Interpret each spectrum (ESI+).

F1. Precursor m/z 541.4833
[81.070,100.0%] (C6H9+) / [95.085,86.7%] (C7H11+) / [109.101,76.3%] (C8H13+) / [97.101,40.8%] (C7H13+) / [83.086,38.9%] (C6H11+)
[123.116,33.2%] (C9H15+) / [431.425,30.1%] (C30H55O+) / [413.414,26.9%] (C30H53+) / [135.117,25.7%] (C10H15+) / [111.117,19.8%] (C8H15+)
[149.132,18.0%] (C11H17+) / [121.101,16.9%] / [137.132,16.3%] (C10H17+) / [163.148,13.0%] (C12H19+) / [79.054,9.8%] (C6H7+)
[93.070,9.7%] (C7H9+) / [107.086,9.6%] (C8H11+) / [119.086,8.7%] (C9H11+)
Result: Ion C33H65O5+; neutral C33H64O5, RDBE 2; structure open. Retention time: 565 s.

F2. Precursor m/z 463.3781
[139.075,100.0%] (C8H11O2+) / [445.367,73.9%] (C29H49O3+ (H2O lost)) / [127.075,62.5%] (C7H11O2+) / [463.377,60.8%] (C29H51O4+ (precursor)) / [417.372,28.7%] (C28H49O2+ (CH2O2 lost))
[347.329,27.1%] (C24H43O+) / [177.091,20.6%] (C11H13O2+) / [85.101,17.3%] (C6H13+) / [319.300,17.1%] (C22H39O+) / [95.085,15.5%] (C7H11+)
[83.085,14.6%] (C6H11+) / [123.080,13.1%] (C8H11O+) / [97.101,12.0%] (C7H13+) / [125.060,11.9%] (C7H9O2+) / [81.070,11.2%] (C6H9+)
[167.070,10.3%] (C9H11O3+) / [109.065,10.1%] (C7H9O+) / [111.117,9.8%] (C8H15+)
Result: Ion formula C29H51O4+; adduct and structure open. Confidence 0.99. Retention time: 566 s.

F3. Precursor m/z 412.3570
[412.357,100.0%] (C28H46NO+ (precursor)) / [105.070,37.6%] (C8H9+) / [384.361,10.1%] (C27H46N+ (CO lost)) / [308.295,7.6%] (C20H38NO+) / [174.128,2.0%] (C12H16N+)
[224.047,1.9%] / [83.085,1.8%] (C6H11+) / [120.970,1.6%] / [168.207,1.6%]
Result: Ion formula C28H46NO+; adduct and structure open. Confidence 1.00. Retention time: 568 s.

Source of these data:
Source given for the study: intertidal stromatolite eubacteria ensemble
Instrument: Q Exactive
Preparation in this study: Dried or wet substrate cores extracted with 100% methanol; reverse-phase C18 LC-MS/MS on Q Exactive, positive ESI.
Sample metadata: method: C18 reverse phase, positive ESI, Q Exactive; time: day 2; material: stromatolite substrate core; setting: Middle of pool; extract: methanol (100%); core depth: middle
Study: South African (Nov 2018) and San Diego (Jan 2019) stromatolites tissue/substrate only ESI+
